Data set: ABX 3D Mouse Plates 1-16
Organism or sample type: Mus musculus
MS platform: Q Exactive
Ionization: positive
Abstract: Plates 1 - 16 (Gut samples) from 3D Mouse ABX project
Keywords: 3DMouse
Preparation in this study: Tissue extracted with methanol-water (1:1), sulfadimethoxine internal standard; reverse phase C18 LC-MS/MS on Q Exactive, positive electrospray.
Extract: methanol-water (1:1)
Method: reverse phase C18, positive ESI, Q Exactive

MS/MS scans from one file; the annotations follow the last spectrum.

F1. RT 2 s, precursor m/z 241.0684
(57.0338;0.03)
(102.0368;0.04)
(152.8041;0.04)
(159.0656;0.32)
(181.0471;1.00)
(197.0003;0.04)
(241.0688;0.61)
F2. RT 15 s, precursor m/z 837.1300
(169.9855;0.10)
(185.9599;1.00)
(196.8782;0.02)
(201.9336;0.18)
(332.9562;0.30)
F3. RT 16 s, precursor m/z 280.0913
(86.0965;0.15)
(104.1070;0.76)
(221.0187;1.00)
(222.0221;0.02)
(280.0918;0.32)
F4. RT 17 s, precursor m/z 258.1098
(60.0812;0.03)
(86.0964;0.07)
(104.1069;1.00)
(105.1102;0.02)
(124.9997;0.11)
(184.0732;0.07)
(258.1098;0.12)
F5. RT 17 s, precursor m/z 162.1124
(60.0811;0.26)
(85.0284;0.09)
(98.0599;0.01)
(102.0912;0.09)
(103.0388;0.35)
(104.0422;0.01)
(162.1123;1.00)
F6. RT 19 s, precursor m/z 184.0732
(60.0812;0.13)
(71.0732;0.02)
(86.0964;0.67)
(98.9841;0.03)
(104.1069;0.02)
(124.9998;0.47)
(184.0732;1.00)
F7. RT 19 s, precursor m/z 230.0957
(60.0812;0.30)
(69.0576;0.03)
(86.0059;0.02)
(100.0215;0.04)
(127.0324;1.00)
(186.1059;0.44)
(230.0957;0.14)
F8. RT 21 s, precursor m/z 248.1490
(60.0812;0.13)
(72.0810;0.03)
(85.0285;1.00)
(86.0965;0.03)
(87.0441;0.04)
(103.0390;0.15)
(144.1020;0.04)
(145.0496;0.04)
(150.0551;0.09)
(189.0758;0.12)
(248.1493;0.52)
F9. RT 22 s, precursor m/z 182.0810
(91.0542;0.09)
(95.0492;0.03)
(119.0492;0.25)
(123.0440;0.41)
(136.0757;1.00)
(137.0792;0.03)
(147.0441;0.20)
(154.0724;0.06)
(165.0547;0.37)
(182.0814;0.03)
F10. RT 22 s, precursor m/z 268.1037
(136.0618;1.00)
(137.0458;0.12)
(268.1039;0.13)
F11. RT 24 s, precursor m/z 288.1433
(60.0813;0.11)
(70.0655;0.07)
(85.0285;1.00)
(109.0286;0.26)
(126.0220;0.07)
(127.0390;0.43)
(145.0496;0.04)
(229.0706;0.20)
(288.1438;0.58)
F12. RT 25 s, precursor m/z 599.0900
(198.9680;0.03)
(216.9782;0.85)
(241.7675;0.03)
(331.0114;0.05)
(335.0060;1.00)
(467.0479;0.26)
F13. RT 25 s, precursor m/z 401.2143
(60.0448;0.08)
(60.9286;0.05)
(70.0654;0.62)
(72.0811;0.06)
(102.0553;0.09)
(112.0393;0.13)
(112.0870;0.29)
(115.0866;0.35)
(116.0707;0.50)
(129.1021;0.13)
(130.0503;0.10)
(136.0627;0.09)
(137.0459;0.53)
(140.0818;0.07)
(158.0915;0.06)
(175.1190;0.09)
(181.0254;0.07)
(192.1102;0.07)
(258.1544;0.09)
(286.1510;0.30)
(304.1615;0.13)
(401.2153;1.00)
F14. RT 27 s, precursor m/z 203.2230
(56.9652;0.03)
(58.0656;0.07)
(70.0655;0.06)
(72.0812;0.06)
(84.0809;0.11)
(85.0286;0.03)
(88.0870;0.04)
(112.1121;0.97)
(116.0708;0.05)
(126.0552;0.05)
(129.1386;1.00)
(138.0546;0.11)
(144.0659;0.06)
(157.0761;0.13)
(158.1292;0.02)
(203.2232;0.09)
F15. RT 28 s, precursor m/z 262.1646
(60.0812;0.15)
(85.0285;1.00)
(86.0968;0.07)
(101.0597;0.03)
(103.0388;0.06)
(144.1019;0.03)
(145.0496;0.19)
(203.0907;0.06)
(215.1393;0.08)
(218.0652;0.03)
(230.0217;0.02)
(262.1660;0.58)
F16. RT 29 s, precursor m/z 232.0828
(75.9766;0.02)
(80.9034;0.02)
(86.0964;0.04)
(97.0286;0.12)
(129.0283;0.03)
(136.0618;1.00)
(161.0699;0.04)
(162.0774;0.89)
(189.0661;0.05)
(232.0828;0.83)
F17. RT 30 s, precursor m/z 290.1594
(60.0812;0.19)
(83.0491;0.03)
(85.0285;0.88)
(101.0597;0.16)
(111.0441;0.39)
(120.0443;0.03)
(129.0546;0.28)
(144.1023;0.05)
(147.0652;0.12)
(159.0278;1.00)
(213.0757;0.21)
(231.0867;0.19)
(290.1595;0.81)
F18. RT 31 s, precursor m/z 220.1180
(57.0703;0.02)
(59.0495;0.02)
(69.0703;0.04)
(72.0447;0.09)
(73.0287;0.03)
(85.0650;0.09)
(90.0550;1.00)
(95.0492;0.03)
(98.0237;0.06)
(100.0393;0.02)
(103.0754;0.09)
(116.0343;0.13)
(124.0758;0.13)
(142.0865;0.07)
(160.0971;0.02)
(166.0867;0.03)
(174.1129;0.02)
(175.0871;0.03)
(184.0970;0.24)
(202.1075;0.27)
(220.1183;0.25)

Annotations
F1 (241.0684): triacetin, CC(=O)OCC(COC(C)=O)OC(C)=O or a close isomer (C9H14O6, [M+Na]+).
Possible structures for C9H14O6 [M+Na]+ (probability): triacetin, CC(=O)OCC(COC(C)=O)OC(C)=O (0.47); something else (0.53)
Fragment ions: 241.0688 = C9H14NaO6+ precursor; 181.0471 = C7H10NaO4+ (loss of C2H4O2); 159.0656 = C7H11O4+ (loss of C2H3NaO2)
F2 (837.1300): Not annotated.
F3 (280.0913): Best structure, with high confidence: Glycero-3-phosphocholine, C[N+](C)(C)CCOP(=O)([O-])OCC(O)CO (C8H20NO6P, [M+Na]+). Class: Glycerophospholipids.
Possible structures for C8H20NO6P [M+Na]+ (probability): Glycero-3-phosphocholine, C[N+](C)(C)CCOP(=O)([O-])OCC(O)CO (0.98); something else (0.02)
Fragment ions: 280.0918 = C8H20NNaO6P+ precursor; 221.0187 = C5H11NaO6P+ (loss of C3H9N); 104.1070 = C5H14NO+ choline; 86.0965 = C5H12N+
F4 (258.1098): [M]+, C8H21NO6P, O=P(O)(OCC[N+](C)(C)C)OCC(O)CO, Glycero-3-phosphocholine [level 2].
Fragment ions: 258.1098 = C8H21NO6P+ precursor; 184.0732 = C5H15NO4P+ (loss of C3H6O2); 124.9997 = C2H6O4P+; 104.1069 = C5H14NO+; 86.0964 = C5H12N+; 60.0812 = C3H10N+
F5 (162.1124): Ion formula C7H16NO3+; adduct and structure open. (p = 1.00).
Fragment ions: 162.1123 = C7H16NO3+ precursor; 103.0388 = C4H7O3+ (loss of C3H9N); 102.0912 = C5H12NO+ (loss of C2H4O2); 85.0284 = C4H5O2+ (loss of C3H11NO); 60.0811 = C3H10N+
F6 (184.0732): Ion formula C5H15NO4P+; adduct and structure open.
Possible structures for C5H14NO4P [M]+ (probability): Phosphocholine, C[N+](C)(C)CCOP(=O)([O-])O (0.48); something else (0.52)
Fragment ions: 184.0732 = C5H15NO4P+ precursor; 124.9998 = C2H6O4P+ (loss of C3H9N); 86.0964 = C5H12N+ (loss of H3PO4); 60.0812 = C3H10N+
F7 (230.0957): [M+H]+ of Ergothioneine (C9H15N3O2S); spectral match. C[N+](C)(C)C(Cc1c[nH]c(=S)[nH]1)C(=O)[O-].
Fragment ions: 230.0957 = C9H16N3O2S+ precursor; 186.1059 = C8H16N3S+ (loss of CO2); 127.0324 = C5H7N2S+; 100.0215 = C4H6NS+; 86.0059 = C3H4NS+; 60.0812 = C3H10N+ protonated trimethylamine
F8 (248.1490): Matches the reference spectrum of CAR 4:0;O: C11H21NO5, ion [M+H]+.
Fragment ions: 248.1493 = C11H22NO5+ precursor; 189.0758 = C8H13O5+ (loss of C3H9N); 144.1020 = C7H14NO2+; 103.0390 = C4H7O3+; 85.0285 = C4H5O2+; 60.0812 = C3H10N+
F9 (182.0810): Putatively Tyrosine (C9H11NO3, [M+H]+): NC(Cc1ccc(O)cc1)C(=O)O. (Organic acids and derivatives / Carboxylic acids and derivatives).
Fragment ions: 182.0814 = C9H12NO3+ precursor; 165.0547 = C9H9O3+ (loss of NH3); 147.0441 = C9H7O2+ (loss of H2O + NH3); 136.0757 = C8H10NO+ (loss of CH2O2); 123.0440 = C7H7O2+ (loss of C2H5NO); 119.0492 = C8H7O+ (loss of CH5NO2); 95.0492 = C6H7O+ (loss of C3H5NO2); 91.0542 = C7H7+ (loss of C2H5NO3)
F10 (268.1037): Best structure, with high confidence: Adenosine, Nc1ncnc2c1ncn2C1OC(CO)C(O)C1O (C10H13N5O4, [M+H]+). Class: Purine nucleosides. (p = 0.92).
Possible structures for C10H13N5O4 [M+H]+ (probability): Adenosine, Nc1ncnc2c1ncn2C1OC(CO)C(O)C1O (0.92); something else (0.08)
Fragment ions: 268.1039 = C10H14N5O4+ precursor; 137.0458 = C5H5N4O+; 136.0618 = C5H6N5+ protonated adenine
F11 (288.1433): Ion formula C13H22NO6+; adduct and structure open. Class: Fatty Acyls. (p = 1.00).
Fragment ions: 288.1438 = C13H22NO6+ precursor; 229.0706 = C10H13O6+ (loss of C3H9N); 127.0390 = C6H7O3+; 109.0286 = C6H5O2+; 85.0285 = C4H5O2+; 70.0655 = C4H8N+; 60.0813 = C3H10N+
F12 (599.0900): No annotation.
F13 (401.2143): Likely formula C16H28N6O6 ([M+H]+, ion C16H29N6O6+). Class: Polypeptides. (p = 0.99).
Fragment ions: 401.2153 = C16H29N6O6+ precursor; 304.1615 = C11H22N5O5+ (loss of C5H7NO); 286.1510 = C11H20N5O4+; 181.0254 = C7H5N2O4+; 175.1190 = C6H15N4O2+; 140.0818 = C6H10N3O+; 137.0459 = C5H5N4O+; 136.0627 = C5H6N5+; 130.0503 = C5H8NO3+; 129.1021 = C6H13N2O+; 116.0707 = C5H10NO2+; 115.0866 = C5H11N2O+; 112.0870 = C5H10N3+; 112.0393 = C5H6NO2+; 102.0553 = C4H8NO2+; 72.0811 = C4H10N+; 70.0654 = C4H8N+; 60.0448 = C2H6NO+
F14 (203.2230): Level 2: Spermine | C10H26N4 | [M+H]+ | NCCCNCCCCNCCCN. Belongs to Organonitrogen compounds.
Fragment ions: 203.2232 = C10H27N4+ precursor; 129.1386 = C7H17N2+ (loss of C3H10N2); 84.0809 = C5H10N+; 72.0812 = C4H10N+; 70.0655 = C4H8N+; 58.0656 = C3H8N+
F15 (262.1646): CAR 5:0;O, C12H23NO5, [M+H]+; acylcarnitine by its class-specific fragments.
Fragment ions: 262.1660 = C12H24NO5+ precursor; 203.0907 = C9H15O5+ (loss of C3H9N); 145.0496 = C6H9O4+; 103.0388 = C4H7O3+; 86.0968 = C5H12N+; 85.0285 = C4H5O2+; 60.0812 = C3H10N+
F16 (232.0828): Ion formula C10H10N5O2+; adduct and structure open.
Fragment ions: 232.0828 = C10H10N5O2+ precursor; 162.0774 = C7H8N5+ (loss of C3H2O2); 136.0618 = C5H6N5+ (loss of C5H4O2); 97.0286 = C5H5O2+
F17 (290.1594): Level 3: CAR 6:1;O2 | C13H23NO6 | [M+H]+.
Fragment ions: 290.1595 = C13H24NO6+ precursor; 231.0867 = C10H15O6+ (loss of C3H9N); 213.0757 = C10H13O5+ (loss of C3H11NO); 147.0652 = C6H11O4+; 144.1023 = C7H14NO2+; 129.0546 = C6H9O3+; 111.0441 = C6H7O2+; 101.0597 = C5H9O2+; 85.0285 = C4H5O2+; 60.0812 = C3H10N+
F18 (220.1180): Neutral formula C9H17NO5 ([M+H]+); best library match pantothenic acid, SMILES CC(C)(CO)C(O)C(=O)NCCC(=O)O. Class: Organic oxygen compounds / Organooxygen compounds.
Fragment ions: 220.1183 = C9H18NO5+ precursor; 202.1075 = C9H16NO4+ (loss of H2O); 184.0970 = C9H14NO3+ (loss of 2 H2O); 174.1129 = C8H16NO3+ (loss of CH2O2); 166.0867 = C9H12NO2+ (loss of 3 H2O); 160.0971 = C7H14NO3+ (loss of C2H4O2); 142.0865 = C7H12NO2+ (loss of C2H6O3); 124.0758 = C7H10NO+ (loss of C2H8O4); 116.0343 = C4H6NO3+; 103.0754 = C5H11O2+; 100.0393 = C4H6NO2+; 98.0237 = C4H4NO2+; 95.0492 = C6H7O+; 90.0550 = C3H8NO2+; 85.0650 = C5H9O+; 73.0287 = C3H5O2+; 72.0447 = C3H6NO+; 69.0703 = C5H9+; 59.0495 = C3H7O+; 57.0703 = C4H9+
